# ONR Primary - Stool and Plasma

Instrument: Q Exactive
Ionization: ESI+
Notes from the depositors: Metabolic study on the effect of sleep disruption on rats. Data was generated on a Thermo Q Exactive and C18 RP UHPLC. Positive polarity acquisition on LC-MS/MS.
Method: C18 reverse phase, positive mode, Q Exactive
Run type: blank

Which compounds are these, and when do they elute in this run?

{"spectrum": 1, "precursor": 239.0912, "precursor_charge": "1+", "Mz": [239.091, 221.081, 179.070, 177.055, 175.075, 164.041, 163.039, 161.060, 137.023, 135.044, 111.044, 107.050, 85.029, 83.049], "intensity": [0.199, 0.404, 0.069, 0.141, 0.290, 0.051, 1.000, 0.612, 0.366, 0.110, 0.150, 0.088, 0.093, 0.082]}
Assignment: Likely formula C12H14O5 ([M+H]+, ion C12H15O5+). Retention 2.0 min.
Peak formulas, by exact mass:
  239.091: C12H15O5+ precursor
  221.081: C12H13O4+ loss of H2O
  179.070: C10H11O3+ loss of C2H4O2
  177.055: C10H9O3+ loss of C2H6O2
  175.075: C11H11O2+ loss of CH2O2 + H2O
  163.039: C9H7O3+ loss of C3H8O2
  161.060: C10H9O2+ loss of C2H6O3
  137.023: C7H5O3+
  135.044: C8H7O2+
  111.044: C6H7O2+
  107.050: C7H7O+
  85.029: C4H5O2+
  83.049: C5H7O+

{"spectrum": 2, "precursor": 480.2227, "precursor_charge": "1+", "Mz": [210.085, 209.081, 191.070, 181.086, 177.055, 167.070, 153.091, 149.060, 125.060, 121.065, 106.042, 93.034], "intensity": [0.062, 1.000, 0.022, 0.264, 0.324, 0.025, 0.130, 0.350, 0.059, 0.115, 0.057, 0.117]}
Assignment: Likely formula C24H30O9 ([M+NH4]+, ion C24H34NO9+). Retention 2.9 min.
Peak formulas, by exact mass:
  209.081: C11H13O4+
  181.086: C10H13O3+
  177.055: C10H9O3+
  153.091: C9H13O2+
  149.060: C9H9O2+
  125.060: C7H9O2+
  121.065: C8H9O+
  93.034: C6H5O+

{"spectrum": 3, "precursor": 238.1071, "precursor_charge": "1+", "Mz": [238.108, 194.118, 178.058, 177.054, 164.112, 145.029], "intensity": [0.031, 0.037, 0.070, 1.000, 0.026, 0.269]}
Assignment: Ion formula C12H16NO4+; adduct and structure open. Likely class: Cinnamic acids and derivatives. Retention 2.3 min.
Peak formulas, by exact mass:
  238.108: C12H16NO4+ precursor
  177.054: C10H9O3+ loss of C2H7NO
  145.029: C9H5O2+ loss of C3H11NO2

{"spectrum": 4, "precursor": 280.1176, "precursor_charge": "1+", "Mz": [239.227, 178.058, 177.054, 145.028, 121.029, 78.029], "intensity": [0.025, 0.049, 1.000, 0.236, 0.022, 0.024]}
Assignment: Ion formula C14H18NO5+; adduct and structure open. Retention 2.8 min.
Peak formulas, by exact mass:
  177.054: C10H9O3+
  145.028: C9H5O2+

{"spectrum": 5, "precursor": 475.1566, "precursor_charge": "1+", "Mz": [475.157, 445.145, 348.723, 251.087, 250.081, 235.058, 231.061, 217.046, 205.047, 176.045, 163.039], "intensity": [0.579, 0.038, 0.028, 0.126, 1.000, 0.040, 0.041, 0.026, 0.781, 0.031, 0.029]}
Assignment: Likely formula C22H28O10 ([M+Na]+, ion C22H28NaO10+). Retention 2.9 min.
Peak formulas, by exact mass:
  475.157: C22H28NaO10+ precursor
  250.081: C11H15NaO5+•
  235.058: C10H12NaO5+
  205.047: C9H10NaO4+

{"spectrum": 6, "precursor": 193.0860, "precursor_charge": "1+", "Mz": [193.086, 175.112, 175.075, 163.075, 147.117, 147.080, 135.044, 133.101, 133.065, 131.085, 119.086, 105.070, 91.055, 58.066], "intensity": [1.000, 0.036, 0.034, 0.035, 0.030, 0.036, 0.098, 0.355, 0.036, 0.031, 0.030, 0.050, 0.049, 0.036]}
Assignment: Ion formula C11H13O3+; adduct and structure open. Retention 2.3 min.
Peak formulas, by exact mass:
  193.086: C11H13O3+ precursor
  175.075: C11H11O2+ loss of H2O
  163.075: C10H11O2+ loss of CH2O
  147.080: C10H11O+ loss of CH2O2
  135.044: C8H7O2+ loss of C3H6O
  133.065: C9H9O+ loss of C2H4O2
  131.085: C10H11+ loss of CH2O3
  119.086: C9H11+ loss of C2H2O3
  105.070: C8H9+ loss of C3H4O3
  91.055: C7H7+

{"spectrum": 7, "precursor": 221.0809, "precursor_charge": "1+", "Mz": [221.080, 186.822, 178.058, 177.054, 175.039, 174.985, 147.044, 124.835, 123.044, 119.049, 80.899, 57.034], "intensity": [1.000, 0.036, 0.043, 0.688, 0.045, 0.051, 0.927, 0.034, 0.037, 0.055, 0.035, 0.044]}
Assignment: Ion formula C12H13O4+; adduct and structure open. Retention 2.7 min.
Peak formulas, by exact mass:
  221.080: C12H13O4+ precursor
  177.054: C10H9O3+ loss of C2H4O
  175.039: C10H7O3+ loss of C2H6O
  147.044: C9H7O2+ loss of C3H6O2
  119.049: C8H7O+
  57.034: C3H5O+

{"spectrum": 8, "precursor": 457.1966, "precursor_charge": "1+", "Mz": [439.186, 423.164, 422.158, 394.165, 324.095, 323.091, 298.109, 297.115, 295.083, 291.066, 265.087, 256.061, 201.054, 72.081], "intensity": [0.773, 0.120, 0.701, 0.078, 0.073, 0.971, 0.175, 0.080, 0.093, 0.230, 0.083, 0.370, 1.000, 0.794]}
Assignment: Likely formula C24H28N2O7 ([M+H]+, ion C24H29N2O7+). Retention 2.5 min.
Ranked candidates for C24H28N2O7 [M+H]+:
  COc1cc(C2c3cc(O)c(OC)cc3C=C(C(=O)O)C2C(=O)NCCCCN)ccc1O (in silico), p=15%
  not listed, p=85%
Peak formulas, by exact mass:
  439.186: C24H27N2O6+ loss of H2O
  394.165: C23H24NO5+ loss of CH5NO2
  265.087: C17H13O3+
  256.061: C14H10NO4+
  201.054: C12H9O3+
  72.081: C4H10N+

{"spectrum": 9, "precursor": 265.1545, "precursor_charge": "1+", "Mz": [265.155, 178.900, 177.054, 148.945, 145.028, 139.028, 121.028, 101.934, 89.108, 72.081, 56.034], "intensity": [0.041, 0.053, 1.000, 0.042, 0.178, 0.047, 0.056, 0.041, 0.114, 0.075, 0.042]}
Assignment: [M+H]+ of C14H20N2O3: Feruloylputrescine, COc1cc(C=CC(=O)NCCCCN)ccc1O, or an isomer much like it. Likely class: Cinnamic acids and derivatives. Retention 0.9 min.
Ranked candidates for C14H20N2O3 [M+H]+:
  Feruloylputrescine, COc1cc(C=CC(=O)NCCCCN)ccc1O, p=48%
  not listed, p=52%
Peak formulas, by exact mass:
  265.155: C14H21N2O3+ precursor
  177.054: C10H9O3+ loss of C4H12N2
  145.028: C9H5O2+
  121.028: C7H5O2+
  89.108: C4H13N2+
  72.081: C4H10N+

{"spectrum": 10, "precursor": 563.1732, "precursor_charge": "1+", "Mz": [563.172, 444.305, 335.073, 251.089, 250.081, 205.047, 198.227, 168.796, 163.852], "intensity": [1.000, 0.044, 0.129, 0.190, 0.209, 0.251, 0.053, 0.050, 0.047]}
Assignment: Likely formula C25H32O13 ([M+Na]+, ion C25H32NaO13+). Retention 2.7 min.
Peak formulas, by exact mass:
  563.172: C25H32NaO13+ precursor
  251.089: C11H16NaO5+
  250.081: C11H15NaO5+•
  205.047: C9H10NaO4+

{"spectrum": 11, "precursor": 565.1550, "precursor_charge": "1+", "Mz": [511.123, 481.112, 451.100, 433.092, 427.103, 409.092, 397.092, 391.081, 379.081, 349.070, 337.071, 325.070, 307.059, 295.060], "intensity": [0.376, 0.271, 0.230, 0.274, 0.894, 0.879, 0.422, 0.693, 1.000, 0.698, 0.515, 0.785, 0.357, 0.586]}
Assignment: C26H28O14, seen as [M+H]+. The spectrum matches Isoschaftoside, O=c1cc(-c2ccc(O)cc2)oc2c(C3OC(CO)C(O)C(O)C3O)c(O)c(C3OCC(O)C(O)C3O)c(O)c12 (MSI level 2). The spectrum does not separate it from Schaftoside (O=c1cc(-c2ccc(O)cc2)oc2c(C3OCC(O)C(O)C3O)c(O)c(C3OC(CO)C(O)C(O)C3O)c(O)c12). (Flavonoids). Retention 2.7 min.
Peak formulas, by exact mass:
  511.123: C26H23O11+ loss of 3 H2O
  481.112: C25H21O10+ loss of CH8O4
  433.092: C24H17O8+
  427.103: C22H19O9+
  397.092: C21H17O8+
  337.071: C19H13O6+
  325.070: C18H13O6+
  295.060: C17H11O5+

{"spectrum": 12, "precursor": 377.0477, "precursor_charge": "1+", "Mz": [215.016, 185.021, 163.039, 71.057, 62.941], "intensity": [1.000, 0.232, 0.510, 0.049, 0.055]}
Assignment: Likely formula C15H14O10 ([M+Na]+, ion C15H14NaO10+). Retention 2.4 min.
Ranked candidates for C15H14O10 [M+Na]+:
  2-caffeoylisocitric acid, O=C(O)CC(C(=O)O)C(OC(=O)C=Cc1ccc(O)c(O)c1)C(=O)O, p=13%
  O=C(C=Cc1ccc(O)c(O)c1)OC1C(O)C(=O)OC1C(O)C(=O)O, p=7%
  not listed, p=80%
Peak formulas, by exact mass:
  215.016: C6H8NaO7+
  185.021: C9H6NaO3+
  163.039: C9H7O3+

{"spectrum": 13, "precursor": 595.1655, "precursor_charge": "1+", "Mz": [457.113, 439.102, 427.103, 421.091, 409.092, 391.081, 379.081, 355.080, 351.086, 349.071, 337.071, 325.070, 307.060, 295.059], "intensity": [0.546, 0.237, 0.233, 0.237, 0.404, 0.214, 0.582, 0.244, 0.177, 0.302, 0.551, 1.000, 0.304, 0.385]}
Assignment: C27H30O15, seen as [M+H]+. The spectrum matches Vicenin 2, O=c1cc(-c2ccc(O)cc2)oc2c(C3OC(CO)C(O)C(O)C3O)c(O)c(C3OC(CO)C(O)C(O)C3O)c(O)c12 (MSI level 2). Ambiguous: 5,7-dihydroxy-3-(4-hydroxyphenyl)-6,8-bis[3,4,5-trihydroxy-6-(hydroxymethyl)oxan-2-yl]chromen-4-one (O=c1c(-c2ccc(O)cc2)coc2c(C3OC(CO)C(O)C(O)C3O)c(O)c(C3OC(CO)C(O)C(O)C3O)c(O)c12) fits too. Compound class: Phenylpropanoids and polyketides / Flavonoids. Retention 2.5 min.
Peak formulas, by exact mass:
  457.113: C23H21O10+
  427.103: C22H19O9+
  337.071: C19H13O6+
  325.070: C18H13O6+
  307.060: C18H11O5+
  295.059: C17H11O5+

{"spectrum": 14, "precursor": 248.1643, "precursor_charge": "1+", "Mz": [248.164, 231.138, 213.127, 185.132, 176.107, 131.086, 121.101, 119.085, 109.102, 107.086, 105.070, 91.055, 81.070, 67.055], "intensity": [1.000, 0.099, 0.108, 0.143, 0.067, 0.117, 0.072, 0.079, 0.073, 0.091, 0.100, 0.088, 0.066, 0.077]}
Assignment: Ion formula C15H22NO2+; adduct and structure open. Retention 2.6 min.
Ranked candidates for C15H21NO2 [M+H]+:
  C=C1CCCC2(C)CC3(O)NC(=O)C(C)=C3CC12, p=6%
  CC1=C2CC3(C)C(C)CCC(=O)C3CC2NC1=O, p=4%
  not listed, p=90%
Peak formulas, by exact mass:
  248.164: C15H22NO2+ precursor
  231.138: C15H19O2+ loss of NH3
  213.127: C15H17O+ loss of H2O + NH3
  185.132: C14H17+ loss of CH5NO2
  176.107: C11H14NO+ loss of C4H8O
  131.086: C10H11+
  121.101: C9H13+
  119.085: C9H11+
  109.102: C8H13+
  107.086: C8H11+
  105.070: C8H9+
  91.055: C7H7+
  81.070: C6H9+
  67.055: C5H7+

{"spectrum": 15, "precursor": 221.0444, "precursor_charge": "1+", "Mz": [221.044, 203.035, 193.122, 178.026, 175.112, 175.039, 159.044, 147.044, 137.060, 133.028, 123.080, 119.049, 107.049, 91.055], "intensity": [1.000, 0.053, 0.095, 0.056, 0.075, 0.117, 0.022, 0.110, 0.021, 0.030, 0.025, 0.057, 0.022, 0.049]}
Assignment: Likely formula C11H8O5 ([M+H]+, ion C11H9O5+). Retention 2.8 min.
Peak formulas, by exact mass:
  221.044: C11H9O5+ precursor
  203.035: C11H7O4+ loss of H2O
  178.026: C9H6O4+•
  175.039: C10H7O3+ loss of CH2O2
  159.044: C10H7O2+ loss of CH2O3
  147.044: C9H7O2+ loss of C2H2O3
  137.060: C8H9O2+ loss of C3O3
  133.028: C8H5O2+ loss of C3H4O3
  119.049: C8H7O+
  107.049: C7H7O+
  91.055: C7H7+

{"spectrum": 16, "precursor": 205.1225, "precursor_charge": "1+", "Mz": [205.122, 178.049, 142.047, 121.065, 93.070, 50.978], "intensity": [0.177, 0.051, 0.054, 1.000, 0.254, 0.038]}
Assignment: Ion formula C13H17O2+; adduct and structure open. Retention 1.4 min.
Peak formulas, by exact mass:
  205.122: C13H17O2+ precursor
  121.065: C8H9O+ loss of C5H8O
  93.070: C7H9+

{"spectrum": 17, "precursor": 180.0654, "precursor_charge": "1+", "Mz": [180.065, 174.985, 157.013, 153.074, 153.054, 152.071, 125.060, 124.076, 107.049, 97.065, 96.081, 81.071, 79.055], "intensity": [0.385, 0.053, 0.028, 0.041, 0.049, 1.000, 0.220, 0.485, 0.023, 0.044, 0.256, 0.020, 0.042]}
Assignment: Ion formula C9H10NO3+; adduct and structure open. Retention 0.6 min.
Peak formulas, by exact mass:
  180.065: C9H10NO3+ precursor
  153.054: C8H9O3+ loss of HCN
  152.071: C8H10NO2+ loss of CO
  125.060: C7H9O2+ loss of C2HNO
  124.076: C7H10NO+ loss of C2O2
  97.065: C6H9O+ loss of C3HNO2
  96.081: C6H10N+ loss of C3O3
  79.055: C6H7+

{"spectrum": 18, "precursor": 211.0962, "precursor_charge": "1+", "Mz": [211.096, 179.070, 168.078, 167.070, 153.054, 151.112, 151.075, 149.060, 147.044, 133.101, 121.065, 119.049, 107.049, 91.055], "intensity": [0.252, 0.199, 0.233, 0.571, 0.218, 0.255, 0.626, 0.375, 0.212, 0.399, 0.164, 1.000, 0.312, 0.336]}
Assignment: Ion formula C11H15O4+; adduct and structure open. Retention 2.5 min.
Peak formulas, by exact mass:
  211.096: C11H15O4+ precursor
  179.070: C10H11O3+ loss of CH4O
  168.078: C9H12O3+•
  167.070: C9H11O3+ loss of C2H4O
  153.054: C8H9O3+ loss of C3H6O
  151.075: C9H11O2+ loss of C2H4O2
  149.060: C9H9O2+ loss of C2H6O2
  147.044: C9H7O2+ loss of C2H8O2
  133.101: C10H13+ loss of CH2O4
  121.065: C8H9O+ loss of C3H6O3
  119.049: C8H7O+ loss of C3H8O3
  107.049: C7H7O+
  91.055: C7H7+

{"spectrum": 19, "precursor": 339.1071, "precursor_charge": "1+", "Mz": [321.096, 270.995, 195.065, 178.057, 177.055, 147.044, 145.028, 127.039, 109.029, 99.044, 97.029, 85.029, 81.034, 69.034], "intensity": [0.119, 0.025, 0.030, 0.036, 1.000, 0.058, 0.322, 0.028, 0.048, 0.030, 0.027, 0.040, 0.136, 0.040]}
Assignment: Ion formula C16H19O8+; adduct and structure open. Likely class: Cinnamic acids and derivatives. Retention 2.8 min.
Peak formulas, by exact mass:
  177.055: C10H9O3+
  147.044: C9H7O2+
  145.028: C9H5O2+
  109.029: C6H5O2+
  85.029: C4H5O2+
  81.034: C5H5O+

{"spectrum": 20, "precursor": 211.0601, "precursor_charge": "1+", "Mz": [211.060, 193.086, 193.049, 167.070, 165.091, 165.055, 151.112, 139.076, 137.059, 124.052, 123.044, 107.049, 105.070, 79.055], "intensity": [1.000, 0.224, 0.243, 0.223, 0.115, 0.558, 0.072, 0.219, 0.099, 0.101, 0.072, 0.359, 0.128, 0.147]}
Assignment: Ion formula C10H11O5+; adduct and structure open. Retention 2.8 min.
Peak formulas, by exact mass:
  211.060: C10H11O5+ precursor
  193.049: C10H9O4+ loss of H2O
  167.070: C9H11O3+ loss of CO2
  165.055: C9H9O3+ loss of CH2O2
  139.076: C8H11O2+ loss of C2O3
  137.059: C8H9O2+ loss of C2H2O3
  124.052: C7H8O2+•
  123.044: C7H7O2+ loss of C3H4O3
  107.049: C7H7O+
  105.070: C8H9+
  79.055: C6H7+

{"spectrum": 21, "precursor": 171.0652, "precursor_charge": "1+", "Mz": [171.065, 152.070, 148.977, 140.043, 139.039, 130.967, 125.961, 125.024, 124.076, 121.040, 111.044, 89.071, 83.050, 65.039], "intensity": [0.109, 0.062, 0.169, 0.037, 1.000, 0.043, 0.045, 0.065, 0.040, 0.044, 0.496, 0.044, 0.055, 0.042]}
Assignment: Likely formula C8H10O4 ([M+H]+, ion C8H11O4+). Retention 0.5 min.
Peak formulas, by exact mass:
  171.065: C8H11O4+ precursor
  139.039: C7H7O3+ loss of CH4O
  125.024: C6H5O3+ loss of C2H6O
  111.044: C6H7O2+ loss of C2H4O2
  83.050: C5H7O+ loss of C3H4O3
  65.039: C5H5+

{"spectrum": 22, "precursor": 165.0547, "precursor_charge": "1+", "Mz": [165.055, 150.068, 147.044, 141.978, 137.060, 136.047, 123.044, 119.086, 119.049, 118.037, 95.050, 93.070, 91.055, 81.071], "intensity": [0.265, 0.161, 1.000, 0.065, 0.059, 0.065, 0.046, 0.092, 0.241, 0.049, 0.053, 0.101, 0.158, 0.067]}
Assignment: Ion formula C9H9O3+; adduct and structure open. Retention 2.8 min.
Peak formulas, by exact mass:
  165.055: C9H9O3+ precursor
  147.044: C9H7O2+ loss of H2O
  137.060: C8H9O2+ loss of CO
  123.044: C7H7O2+ loss of C2H2O
  119.049: C8H7O+ loss of CH2O2
  95.050: C6H7O+ loss of C3H2O2
  93.070: C7H9+ loss of C2O3
  91.055: C7H7+ loss of C2H2O3
  81.071: C6H9+ loss of C3O3

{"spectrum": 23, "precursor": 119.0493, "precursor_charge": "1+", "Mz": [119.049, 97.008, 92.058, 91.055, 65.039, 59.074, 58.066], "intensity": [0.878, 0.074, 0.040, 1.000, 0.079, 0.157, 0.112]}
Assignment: Ion formula C8H7O+; adduct and structure open. Retention 2.6 min.
Ranked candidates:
  Phenylacetic acid, O=C(O)Cc1ccccc1 as [M+H-H2O]+, p=18%
  Benzofuran, c1ccc2occc2c1 as [M+H]+, p=7%
  2-[(E)-but-1-en-3-ynyl]furan, C#CC=Cc1ccco1 as [M+H]+, p=4%
  not listed, p=71%
Peak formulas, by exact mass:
  119.049: C8H7O+ precursor
  91.055: C7H7+ loss of CO
  65.039: C5H5+ loss of C3H2O

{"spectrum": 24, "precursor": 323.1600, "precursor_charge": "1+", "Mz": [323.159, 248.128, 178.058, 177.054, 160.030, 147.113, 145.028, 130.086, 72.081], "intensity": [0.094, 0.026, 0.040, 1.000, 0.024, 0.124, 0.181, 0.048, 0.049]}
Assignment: Likely formula C16H22N2O5 ([M+H]+, ion C16H23N2O5+). Likely class: Cinnamic acids and derivatives. Retention 2.0 min.
Ranked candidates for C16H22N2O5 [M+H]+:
  Feruloyl lysine, COc1cc(C=CC(=O)NCCCCC(N)C(=O)O)ccc1O (in silico), p=12%
  COc1cc(C=CC(=O)NC(CCCCN)C(=O)O)ccc1O (in silico), p=3%
  not listed, p=85%
Peak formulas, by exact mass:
  323.159: C16H23N2O5+ precursor
  177.054: C10H9O3+
  147.113: C6H15N2O2+
  145.028: C9H5O2+
  130.086: C6H12NO2+
  72.081: C4H10N+

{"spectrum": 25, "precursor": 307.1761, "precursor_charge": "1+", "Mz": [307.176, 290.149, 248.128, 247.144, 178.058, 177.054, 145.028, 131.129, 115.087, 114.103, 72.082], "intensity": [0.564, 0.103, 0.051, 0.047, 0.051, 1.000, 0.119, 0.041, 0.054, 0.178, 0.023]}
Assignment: Feruloyl agmatine, C15H22N4O3, [M+H]+, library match (level 2). SMILES COc1cc(C=CC(=O)NCCCCN=C(N)N)ccc1O. (Phenylpropanoids and polyketides > Cinnamic acids and derivatives). Retention 2.4 min.
Peak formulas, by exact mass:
  307.176: C15H23N4O3+ precursor
  177.054: C10H9O3+ feruloyl acylium
  145.028: C9H5O2+
  131.129: C5H15N4+
  114.103: C5H12N3+
  72.082: C4H10N+

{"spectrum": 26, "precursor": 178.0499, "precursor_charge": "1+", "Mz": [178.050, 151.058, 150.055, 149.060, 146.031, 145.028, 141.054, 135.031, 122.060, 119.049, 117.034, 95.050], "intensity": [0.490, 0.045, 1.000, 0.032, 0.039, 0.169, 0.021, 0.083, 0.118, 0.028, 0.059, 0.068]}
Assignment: Likely formula C9H7NO3 ([M+H]+, ion C9H8NO3+). Retention 2.3 min.
Ranked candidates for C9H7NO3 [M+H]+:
  5-Methoxyisatin, COc1ccc2c(c1)C(=O)C(=O)N2, p=18%
  not listed, p=82%
Peak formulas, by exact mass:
  178.050: C9H8NO3+ precursor
  150.055: C8H8NO2+ loss of CO
  122.060: C7H8NO+ loss of C2O2
  117.034: C8H5O+ loss of CH3NO2
  95.050: C6H7O+ loss of C3HNO2

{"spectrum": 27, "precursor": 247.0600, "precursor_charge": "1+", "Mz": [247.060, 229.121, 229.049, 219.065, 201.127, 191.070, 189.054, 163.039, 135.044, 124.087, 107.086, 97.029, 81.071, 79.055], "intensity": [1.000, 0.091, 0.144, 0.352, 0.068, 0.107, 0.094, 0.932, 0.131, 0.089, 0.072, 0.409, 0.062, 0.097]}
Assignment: Ion formula C13H11O5+; adduct and structure open. Retention 2.7 min.
Peak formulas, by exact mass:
  247.060: C13H11O5+ precursor
  219.065: C12H11O4+ loss of CO
  191.070: C11H11O3+ loss of C2O2
  189.054: C11H9O3+ loss of C2H2O2
  163.039: C9H7O3+ loss of C4H4O2
  135.044: C8H7O2+
  97.029: C5H5O2+
  79.055: C6H7+

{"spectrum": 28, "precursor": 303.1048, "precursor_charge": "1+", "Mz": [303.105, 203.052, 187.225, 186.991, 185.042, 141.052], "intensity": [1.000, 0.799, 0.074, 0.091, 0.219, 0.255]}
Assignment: Likely formula C11H20O8 ([M+Na]+, ion C11H20NaO8+). Retention 0.5 min.
Peak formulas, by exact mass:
  303.105: C11H20NaO8+ precursor
  203.052: C6H12NaO6+
  185.042: C6H10NaO5+
  141.052: C5H10NaO3+

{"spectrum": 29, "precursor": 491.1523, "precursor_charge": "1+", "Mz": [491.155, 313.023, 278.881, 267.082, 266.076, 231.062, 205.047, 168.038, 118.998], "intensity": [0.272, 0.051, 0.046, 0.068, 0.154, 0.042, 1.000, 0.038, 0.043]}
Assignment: Likely formula C22H28O11 ([M+Na]+, ion C22H28NaO11+). Retention 2.5 min.
Ranked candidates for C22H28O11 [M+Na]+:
  COc1cc(C(=O)C(CO)Oc2c(OC)cc(C(O)C(O)CO)cc2OC)cc(OC)c1O (in silico), p=19%
  not listed, p=81%
Peak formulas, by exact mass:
  491.155: C22H28NaO11+ precursor
  266.076: C11H15NaO6+•
  231.062: C11H12NaO4+
  205.047: C9H10NaO4+
  118.998: C3H3O5+
